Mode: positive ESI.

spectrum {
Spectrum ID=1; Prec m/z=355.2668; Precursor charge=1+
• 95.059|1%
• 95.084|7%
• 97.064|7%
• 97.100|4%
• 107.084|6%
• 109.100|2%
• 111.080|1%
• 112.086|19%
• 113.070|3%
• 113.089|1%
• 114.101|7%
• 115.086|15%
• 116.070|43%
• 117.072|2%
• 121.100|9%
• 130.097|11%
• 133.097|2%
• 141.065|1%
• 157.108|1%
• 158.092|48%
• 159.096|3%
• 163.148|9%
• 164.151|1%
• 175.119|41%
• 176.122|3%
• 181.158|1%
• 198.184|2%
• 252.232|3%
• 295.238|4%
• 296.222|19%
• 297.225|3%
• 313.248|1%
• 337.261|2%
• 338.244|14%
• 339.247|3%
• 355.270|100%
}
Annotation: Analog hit: FA 18:1 amide of arginine | [M+H]+ | delta -84.0939 | -C6H12. That gives C18H34N4O3 ([M+H]+). Reads as C6H12 fewer (shorter chain). tR 452 s.
Peak formulas, by exact mass: 95.059 C5H7N2+ | 95.084 C7H11+ | 97.100 C7H13+ | 107.084 C8H11+ | 109.100 C8H13+ | 112.086 C5H10N3+ | 113.070 C5H9N2O+ | 114.101 C5H12N3+ | 115.086 C5H11N2O+ | 116.070 C5H10NO2+ | 121.100 C9H13+ | 130.097 C5H12N3O+ | 141.065 C6H9N2O2+ | 157.108 C6H13N4O+ | 158.092 C6H12N3O2+ | 163.148 C12H19+ | 175.119 C6H15N4O2+ | 181.158 C12H21O+ | 198.184 C12H24NO+ | 252.232 C16H30NO+ | 295.238 C17H31N2O2+ (CH4N2O lost) | 296.222 C17H30NO3+ (CH5N3 lost) | 337.261 C18H33N4O2+ (H2O lost) | 338.244 C18H32N3O3+ (NH3 lost) | 355.270 C18H35N4O3+ precursor

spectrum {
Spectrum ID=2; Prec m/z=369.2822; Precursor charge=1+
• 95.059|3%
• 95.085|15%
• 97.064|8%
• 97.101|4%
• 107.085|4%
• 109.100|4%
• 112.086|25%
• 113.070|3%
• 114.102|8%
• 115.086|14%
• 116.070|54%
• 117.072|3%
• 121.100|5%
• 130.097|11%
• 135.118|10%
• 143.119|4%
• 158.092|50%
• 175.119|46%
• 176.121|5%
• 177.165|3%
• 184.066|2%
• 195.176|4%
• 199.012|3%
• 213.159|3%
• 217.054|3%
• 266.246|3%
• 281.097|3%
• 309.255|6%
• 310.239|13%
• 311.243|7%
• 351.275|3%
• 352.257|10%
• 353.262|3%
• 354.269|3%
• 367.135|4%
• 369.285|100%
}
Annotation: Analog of FA 17:1 amide of arginine; mass difference -56.0626, -C4H8. Formula C19H36N4O3, [M+H]+. Likely change: C4H8 fewer (shorter chain). The formula is firmer than the structure. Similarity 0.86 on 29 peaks. tR 473 s.
Peak formulas, by exact mass: 95.059 C5H7N2+ | 95.085 C7H11+ | 97.101 C7H13+ | 107.085 C8H11+ | 109.100 C8H13+ | 112.086 C5H10N3+ | 113.070 C5H9N2O+ | 114.102 C5H12N3+ | 115.086 C5H11N2O+ | 116.070 C5H10NO2+ | 121.100 C9H13+ | 130.097 C5H12N3O+ | 135.118 C10H15+ | 158.092 C6H12N3O2+ | 175.119 C6H15N4O2+ | 266.246 C17H32NO+ | 309.255 C18H33N2O2+ (CH4N2O lost) | 310.239 C18H32NO3+ (CH5N3 lost) | 311.243 C16H31N4O2+ (C3H6O lost) | 351.275 C19H35N4O2+ (H2O lost) | 352.257 C19H34N3O3+ (NH3 lost) | 369.285 C19H37N4O3+ precursor

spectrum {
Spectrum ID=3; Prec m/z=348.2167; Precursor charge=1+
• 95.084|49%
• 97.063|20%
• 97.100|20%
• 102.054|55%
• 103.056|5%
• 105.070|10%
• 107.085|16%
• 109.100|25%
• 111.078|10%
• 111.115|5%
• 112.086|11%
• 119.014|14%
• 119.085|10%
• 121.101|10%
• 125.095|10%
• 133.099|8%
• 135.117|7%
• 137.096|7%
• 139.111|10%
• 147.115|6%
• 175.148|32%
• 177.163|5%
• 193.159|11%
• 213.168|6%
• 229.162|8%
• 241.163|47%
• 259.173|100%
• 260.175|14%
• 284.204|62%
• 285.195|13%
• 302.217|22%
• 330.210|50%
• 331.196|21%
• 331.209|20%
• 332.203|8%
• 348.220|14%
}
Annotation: Ion C17H34NO4S+, likely [M+H]+ of C17H33NO4S; structure open. Likely class: Carboxylic acids and derivatives. tR 436 s.
Possible structures for C17H33NO4S [M+H]+ (probability): NC(CCSCCCCCCCCCCCCC(=O)O)C(=O)O (in silico), p=0.20 | other, p=0.80
Peak formulas, by exact mass: 95.084 C7H11+ | 97.063 C6H9O+ | 97.100 C7H13+ | 102.054 C4H8NO2+ | 105.070 C8H9+ | 107.085 C8H11+ | 109.100 C8H13+ | 111.078 C7H11O+ | 111.115 C8H15+ | 119.014 C4H7O2S+ | 119.085 C9H11+ | 121.101 C9H13+ | 125.095 C8H13O+ | 135.117 C10H15+ | 137.096 C9H13O+ | 139.111 C9H15O+ | 147.115 C11H15+ | 175.148 C13H19+ | 177.163 C13H21+ | 193.159 C13H21O+ | 213.168 C13H25S+ | 229.162 C13H25OS+ | 241.163 C14H25OS+ | 259.173 C14H27O2S+ (C3H7NO2 lost) | 284.204 C16H30NOS+ (CH2O2 + H2O lost) | 330.210 C17H32NO3S+ (H2O lost) | 348.220 C17H34NO4S+ precursor

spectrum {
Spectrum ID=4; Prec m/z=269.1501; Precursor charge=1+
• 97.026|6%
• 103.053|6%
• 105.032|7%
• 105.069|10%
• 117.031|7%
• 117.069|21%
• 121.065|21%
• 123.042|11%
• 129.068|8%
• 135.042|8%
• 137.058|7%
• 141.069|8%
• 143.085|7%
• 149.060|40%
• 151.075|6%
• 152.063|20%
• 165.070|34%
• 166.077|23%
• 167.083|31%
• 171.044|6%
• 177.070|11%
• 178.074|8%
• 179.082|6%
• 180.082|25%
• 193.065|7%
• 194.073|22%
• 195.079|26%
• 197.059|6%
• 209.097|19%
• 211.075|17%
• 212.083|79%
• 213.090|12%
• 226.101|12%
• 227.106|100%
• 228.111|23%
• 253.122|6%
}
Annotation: Best formula C18H20O2 as [M+H]+; not identified further. tR 641 s.
Peak formulas, by exact mass: 97.026 C5H5O2+ | 103.053 C8H7+ | 105.032 C7H5O+ | 105.069 C8H9+ | 117.069 C9H9+ | 121.065 C8H9O+ | 123.042 C7H7O2+ | 129.068 C10H9+ | 135.042 C8H7O2+ | 137.058 C8H9O2+ | 141.069 C11H9+ | 143.085 C11H11+ | 149.060 C9H9O2+ | 151.075 C9H11O2+ | 165.070 C13H9+ | 167.083 C13H11+ | 171.044 C11H7O2+ (C7H14 lost) | 179.082 C14H11+ (C4H10O2 lost) | 195.079 C14H11O+ (C4H10O lost) | 197.059 C13H9O2+ (C5H12 lost) | 209.097 C15H13O+ (C3H8O lost) | 211.075 C14H11O2+ (C4H10 lost) | 213.090 C14H13O2+ (C4H8 lost) | 227.106 C15H15O2+ (C3H6 lost) | 253.122 C17H17O2+ (CH4 lost)

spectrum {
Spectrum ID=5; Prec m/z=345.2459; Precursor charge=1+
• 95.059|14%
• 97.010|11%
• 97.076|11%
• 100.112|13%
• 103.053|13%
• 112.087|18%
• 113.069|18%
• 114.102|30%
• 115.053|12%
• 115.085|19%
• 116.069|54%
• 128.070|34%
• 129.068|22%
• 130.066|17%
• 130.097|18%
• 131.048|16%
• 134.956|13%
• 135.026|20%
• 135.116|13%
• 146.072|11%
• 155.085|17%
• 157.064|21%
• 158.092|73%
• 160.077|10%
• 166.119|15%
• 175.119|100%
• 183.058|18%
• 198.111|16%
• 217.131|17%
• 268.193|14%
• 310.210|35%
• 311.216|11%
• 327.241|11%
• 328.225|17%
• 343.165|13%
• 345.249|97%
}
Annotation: Ion C16H33N4O4+, likely [M+H]+ of C16H32N4O4; structure open. Likely class: Carboxylic acids and derivatives. tR 363 s.
Possible structures for C16H32N4O4 [M+H]+ (probability): CCCCCCCC(O)CC(=O)NC(CCCNC(=N)N)C(=O)O (in silico), p=0.21 | other, p=0.79
Peak formulas, by exact mass: 95.059 C5H7N2+ | 97.076 C5H9N2+ | 100.112 C6H14N+ | 103.053 C8H7+ | 112.087 C5H10N3+ | 113.069 C5H9N2O+ | 114.102 C5H12N3+ | 115.053 C9H7+ | 115.085 C5H11N2O+ | 116.069 C5H10NO2+ | 128.070 C6H10NO2+ | 129.068 C10H9+ | 130.066 C9H8N+ | 130.097 C5H12N3O+ | 131.048 C9H7O+ | 135.116 C10H15+ | 155.085 C12H11+ | 157.064 C11H9O+ | 158.092 C6H12N3O2+ | 166.119 C5H16N3O3+ | 175.119 C6H15N4O2+ | 198.111 C10H16NO3+ | 217.131 C13H17N2O+ | 310.210 C16H28N3O3+ (H2O + NH3 lost) | 345.249 C16H33N4O4+ precursor

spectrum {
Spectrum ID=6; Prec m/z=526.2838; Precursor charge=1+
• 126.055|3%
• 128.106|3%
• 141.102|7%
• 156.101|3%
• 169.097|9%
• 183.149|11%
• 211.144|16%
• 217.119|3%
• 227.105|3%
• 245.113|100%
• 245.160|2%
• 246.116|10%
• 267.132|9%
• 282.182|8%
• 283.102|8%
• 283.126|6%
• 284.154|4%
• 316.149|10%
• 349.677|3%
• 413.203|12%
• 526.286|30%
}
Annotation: Ion C24H40N5O8+, likely [M+H]+ of C24H39N5O8; structure open. tR 216 s.
Peak formulas, by exact mass: 141.102 C7H13N2O+ | 169.097 C8H13N2O2+ | 183.149 C10H19N2O+ | 211.144 C11H19N2O2+ | 267.132 C13H19N2O4+ | 283.102 C11H15N4O5+ | 526.286 C24H40N5O8+ precursor

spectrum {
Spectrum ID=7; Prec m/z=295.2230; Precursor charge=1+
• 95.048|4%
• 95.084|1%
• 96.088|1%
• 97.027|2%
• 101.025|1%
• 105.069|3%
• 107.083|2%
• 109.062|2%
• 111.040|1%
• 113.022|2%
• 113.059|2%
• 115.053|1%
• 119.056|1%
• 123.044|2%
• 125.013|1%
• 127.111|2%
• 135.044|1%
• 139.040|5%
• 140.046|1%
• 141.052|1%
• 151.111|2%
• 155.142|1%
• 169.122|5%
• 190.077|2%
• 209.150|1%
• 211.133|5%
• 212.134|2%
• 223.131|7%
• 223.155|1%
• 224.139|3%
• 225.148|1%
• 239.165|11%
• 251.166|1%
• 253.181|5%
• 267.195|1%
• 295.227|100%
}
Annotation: Formula C18H30O3 ([M+H]+), rings plus double bonds: 4. No structure assigned. tR 660 s.
Peak formulas, by exact mass: 95.048 C6H7O+ | 95.084 C7H11+ | 97.027 C5H5O2+ | 105.069 C8H9+ | 107.083 C8H11+ | 113.022 C5H5O3+ | 113.059 C6H9O2+ | 115.053 C9H7+ | 123.044 C7H7O2+ | 127.111 C8H15O+ | 135.044 C8H7O2+ | 141.052 C7H9O3+ | 151.111 C10H15O+ | 155.142 C10H19O+ | 169.122 C10H17O2+ | 209.150 C13H21O2+ (C5H10O lost) | 211.133 C12H19O3+ (C6H12 lost) | 223.131 C13H19O3+ (C5H12 lost) | 225.148 C13H21O3+ (C5H10 lost) | 239.165 C14H23O3+ (C4H8 lost) | 253.181 C15H25O3+ (C3H6 lost) | 267.195 C16H27O3+ (C2H4 lost) | 295.227 C18H31O3+ precursor

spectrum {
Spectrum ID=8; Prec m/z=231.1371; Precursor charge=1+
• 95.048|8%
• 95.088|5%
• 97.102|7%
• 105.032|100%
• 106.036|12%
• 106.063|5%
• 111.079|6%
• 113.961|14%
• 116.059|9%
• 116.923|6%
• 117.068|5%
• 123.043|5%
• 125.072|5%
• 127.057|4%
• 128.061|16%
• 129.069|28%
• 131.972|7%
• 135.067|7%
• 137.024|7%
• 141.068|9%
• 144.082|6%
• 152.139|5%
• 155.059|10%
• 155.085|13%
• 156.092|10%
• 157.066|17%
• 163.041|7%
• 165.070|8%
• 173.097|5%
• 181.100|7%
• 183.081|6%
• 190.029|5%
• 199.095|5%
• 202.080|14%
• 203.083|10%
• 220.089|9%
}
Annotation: The ion is C15H19O2+. tR 388 s.
Peak formulas, by exact mass: 95.048 C6H7O+ | 97.102 C7H13+ | 105.032 C7H5O+ | 111.079 C7H11O+ | 117.068 C9H9+ | 123.043 C7H7O2+ | 129.069 C10H9+ | 141.068 C11H9+ (C4H10O2 lost) | 155.085 C12H11+ (C3H8O2 lost) | 165.070 C13H9+ (C2H10O2 lost) | 173.097 C12H13O+ (C3H6O lost) | 181.100 C14H13+ (CH6O2 lost) | 183.081 C13H11O+ (C2H8O lost)

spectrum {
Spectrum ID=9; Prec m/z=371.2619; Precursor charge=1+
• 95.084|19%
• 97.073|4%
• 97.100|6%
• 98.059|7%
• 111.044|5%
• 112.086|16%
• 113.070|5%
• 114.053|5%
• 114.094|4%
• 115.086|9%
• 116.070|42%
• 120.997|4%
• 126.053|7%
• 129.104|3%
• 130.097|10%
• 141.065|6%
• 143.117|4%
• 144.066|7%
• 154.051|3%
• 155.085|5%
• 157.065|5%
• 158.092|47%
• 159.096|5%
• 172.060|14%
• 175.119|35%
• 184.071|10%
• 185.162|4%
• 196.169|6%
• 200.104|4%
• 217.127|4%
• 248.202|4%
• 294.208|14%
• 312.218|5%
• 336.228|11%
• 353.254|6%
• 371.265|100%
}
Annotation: Ion C18H35N4O4+, likely [M+H]+ of C18H34N4O4; structure open. Likely class: Carboxylic acids and derivatives. tR 410 s.
Peak formulas, by exact mass: 95.084 C7H11+ | 97.100 C7H13+ | 98.059 C5H8NO+ | 111.044 C6H7O2+ | 112.086 C5H10N3+ | 113.070 C5H9N2O+ | 115.086 C5H11N2O+ | 116.070 C5H10NO2+ | 126.053 C6H8NO2+ | 130.097 C5H12N3O+ | 141.065 C6H9N2O2+ | 143.117 C7H15N2O+ | 144.066 C6H10NO3+ | 154.051 C7H8NO3+ | 155.085 C12H11+ | 157.065 C11H9O+ | 158.092 C6H12N3O2+ | 172.060 C7H10NO4+ | 175.119 C6H15N4O2+ | 184.071 C7H10N3O3+ | 185.162 C10H21N2O+ | 196.169 C12H22NO+ | 217.127 C8H17N4O3+ | 248.202 C16H26NO+ | 294.208 C17H28NO3+ (CH7N3O lost) | 312.218 C17H30NO4+ (CH5N3 lost) | 336.228 C18H30N3O3+ (H2O + NH3 lost) | 353.254 C18H33N4O3+ (H2O lost) | 371.265 C18H35N4O4+ precursor

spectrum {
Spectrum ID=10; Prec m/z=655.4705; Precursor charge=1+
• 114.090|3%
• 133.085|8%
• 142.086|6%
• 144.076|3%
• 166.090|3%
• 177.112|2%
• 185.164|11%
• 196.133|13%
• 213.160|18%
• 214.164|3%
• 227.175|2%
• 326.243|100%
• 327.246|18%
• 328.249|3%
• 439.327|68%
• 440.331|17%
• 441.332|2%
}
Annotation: Ion C33H63N6O7+, likely [M+H]+ of C33H62N6O7; structure open. Likely class: Carboxylic acids and derivatives. tR 379 s.
Peak formulas, by exact mass: 142.086 C7H12NO2+ | 185.164 C10H21N2O+ | 196.133 C11H18NO2+ | 213.160 C11H21N2O2+ | 439.327 C23H43N4O4+

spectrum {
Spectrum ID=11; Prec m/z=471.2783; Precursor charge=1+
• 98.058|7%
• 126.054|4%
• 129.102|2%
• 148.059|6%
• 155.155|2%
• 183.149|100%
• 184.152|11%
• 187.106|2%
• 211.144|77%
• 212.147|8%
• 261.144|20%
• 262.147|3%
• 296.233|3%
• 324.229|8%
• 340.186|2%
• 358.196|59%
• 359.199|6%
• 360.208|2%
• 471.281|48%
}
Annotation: Ion C22H39N4O7+, likely [M+H]+ of C22H38N4O7; structure open. Likely class: Polypeptides. tR 262 s.
Peak formulas, by exact mass: 98.058 C5H8NO+ | 126.054 C6H8NO2+ | 148.059 C5H10NO4+ | 183.149 C10H19N2O+ | 211.144 C11H19N2O2+ | 471.281 C22H39N4O7+ precursor

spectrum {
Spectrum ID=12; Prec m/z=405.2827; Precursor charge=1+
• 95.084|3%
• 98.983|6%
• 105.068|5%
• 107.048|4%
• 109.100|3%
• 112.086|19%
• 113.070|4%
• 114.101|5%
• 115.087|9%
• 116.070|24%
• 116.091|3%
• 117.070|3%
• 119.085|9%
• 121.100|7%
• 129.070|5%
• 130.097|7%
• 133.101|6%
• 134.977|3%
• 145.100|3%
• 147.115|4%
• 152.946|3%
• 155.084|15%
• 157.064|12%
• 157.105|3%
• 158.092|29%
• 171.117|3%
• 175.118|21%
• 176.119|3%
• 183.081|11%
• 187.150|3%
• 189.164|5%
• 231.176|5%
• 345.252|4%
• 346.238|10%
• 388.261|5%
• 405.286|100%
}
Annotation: Ion C22H37N4O3+, likely [M+H]+ of C22H36N4O3; structure open. tR 485 s.
Peak formulas, by exact mass: 95.084 C7H11+ | 105.068 C8H9+ | 107.048 C7H7O+ | 109.100 C8H13+ | 112.086 C5H10N3+ | 113.070 C5H9N2O+ | 114.101 C5H12N3+ | 115.087 C5H11N2O+ | 116.070 C5H10NO2+ | 119.085 C9H11+ | 121.100 C9H13+ | 129.070 C10H9+ | 130.097 C5H12N3O+ | 145.100 C11H13+ | 147.115 C11H15+ | 155.084 C12H11+ | 157.064 C11H9O+ | 158.092 C6H12N3O2+ | 171.117 C13H15+ | 175.118 C6H15N4O2+ | 183.081 C13H11O+ | 189.164 C14H21+ | 345.252 C21H33N2O2+ (CH4N2O lost) | 346.238 C21H32NO3+ (CH5N3 lost) | 388.261 C22H34N3O3+ (NH3 lost) | 405.286 C22H37N4O3+ precursor

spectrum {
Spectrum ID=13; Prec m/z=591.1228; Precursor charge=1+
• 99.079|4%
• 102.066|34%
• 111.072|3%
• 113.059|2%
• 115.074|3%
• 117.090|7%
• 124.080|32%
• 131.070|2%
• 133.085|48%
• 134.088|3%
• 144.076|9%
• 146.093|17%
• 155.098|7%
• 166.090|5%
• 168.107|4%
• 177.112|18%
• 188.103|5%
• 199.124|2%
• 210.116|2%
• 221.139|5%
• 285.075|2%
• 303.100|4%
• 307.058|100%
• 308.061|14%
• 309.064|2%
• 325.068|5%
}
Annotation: The ion is C32H24NaO10+. tR 510 s.

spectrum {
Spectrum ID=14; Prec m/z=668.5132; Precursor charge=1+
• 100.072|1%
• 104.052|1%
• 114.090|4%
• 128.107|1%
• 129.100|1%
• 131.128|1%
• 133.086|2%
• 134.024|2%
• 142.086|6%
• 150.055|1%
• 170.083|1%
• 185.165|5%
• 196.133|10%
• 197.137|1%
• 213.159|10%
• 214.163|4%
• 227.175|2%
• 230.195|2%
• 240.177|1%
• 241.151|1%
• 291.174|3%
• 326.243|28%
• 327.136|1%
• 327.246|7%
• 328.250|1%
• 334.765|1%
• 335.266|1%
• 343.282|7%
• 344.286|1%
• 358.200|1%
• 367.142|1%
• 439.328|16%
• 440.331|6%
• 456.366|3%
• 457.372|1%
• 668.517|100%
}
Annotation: The ion is C33H66N9O5+. Likely class: Carboxylic acids and derivatives. tR 301 s.
Peak formulas, by exact mass: 114.090 C6H12NO+ | 134.024 C7H4NO2+ | 142.086 C7H12NO2+ | 185.165 C10H21N2O+ | 196.133 C11H18NO2+ | 213.159 C11H21N2O2+ | 227.175 C12H23N2O2+ | 230.195 C10H24N5O+ | 668.517 C33H66N9O5+ precursor

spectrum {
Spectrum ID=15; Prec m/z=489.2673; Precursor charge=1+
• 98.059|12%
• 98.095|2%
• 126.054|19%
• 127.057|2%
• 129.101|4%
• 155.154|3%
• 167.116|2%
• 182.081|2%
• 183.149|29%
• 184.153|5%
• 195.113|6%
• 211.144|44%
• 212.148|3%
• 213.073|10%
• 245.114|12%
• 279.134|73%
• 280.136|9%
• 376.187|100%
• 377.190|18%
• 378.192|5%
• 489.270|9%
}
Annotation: Ion C25H37N4O6+, likely [M+H]+ of C25H36N4O6; structure open. Likely class: Polypeptides. tR 256 s.
Possible structures for C25H36N4O6 [M+H]+ (probability): CCC(C)C(N)C(=O)N1CCCC1C(=O)N1CCCC1C(=O)NC(Cc1ccc(O)cc1)C(=O)O (in silico), p=0.07 | CC(C)CC(N)C(=O)N1CCCC1C(=O)N1CCCC1C(=O)NC(Cc1ccc(O)cc1)C(=O)O (in silico), p=0.05 | other, p=0.88
Peak formulas, by exact mass: 98.059 C5H8NO+ | 126.054 C6H8NO2+ | 183.149 C10H19N2O+ | 195.113 C10H15N2O2+ | 211.144 C11H19N2O2+ | 489.270 C25H37N4O6+ precursor

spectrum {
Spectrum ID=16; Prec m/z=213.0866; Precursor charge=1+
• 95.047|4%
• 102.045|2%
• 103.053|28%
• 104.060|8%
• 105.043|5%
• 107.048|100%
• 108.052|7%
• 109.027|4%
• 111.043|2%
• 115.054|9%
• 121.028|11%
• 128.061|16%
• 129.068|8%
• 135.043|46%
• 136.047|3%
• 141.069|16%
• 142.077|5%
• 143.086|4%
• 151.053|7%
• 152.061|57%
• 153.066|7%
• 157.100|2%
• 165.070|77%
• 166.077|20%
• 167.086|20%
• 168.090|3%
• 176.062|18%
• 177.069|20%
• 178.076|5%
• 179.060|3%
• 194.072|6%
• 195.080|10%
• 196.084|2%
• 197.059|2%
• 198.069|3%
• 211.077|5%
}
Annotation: The ion is C14H13O2+. tR 529 s.
Peak formulas, by exact mass: 95.047 C6H7O+ | 103.053 C8H7+ | 107.048 C7H7O+ | 115.054 C9H7+ (C5H6O2 lost) | 121.028 C7H5O2+ (C7H8 lost) | 129.068 C10H9+ (C4H4O2 lost) | 135.043 C8H7O2+ (C6H6 lost) | 141.069 C11H9+ (C3H4O2 lost) | 151.053 C12H7+ (C2H6O2 lost) | 165.070 C13H9+ (CH4O2 lost) | 167.086 C13H11+ (CH2O2 lost) | 177.069 C14H9+ (2 H2O lost) | 195.080 C14H11O+ (H2O lost)

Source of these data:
Organism: Photorhabdus or Xenorhabdus
Mass spectrometer: impact
Preparation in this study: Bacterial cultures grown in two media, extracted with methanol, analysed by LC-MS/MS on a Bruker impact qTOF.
Study design: A screen of 114 Photorhabdus and Xenorhabdus strains from Thailand, each extracted with methanol after growth in two different media. The aim is to profile the secondary metabolites of the strains.
Extract: methanol
Material: bacterial culture extract
Method: Bruker impact qTOF LC-MS/MS
Project: PhotoXeno Thai screen
Repository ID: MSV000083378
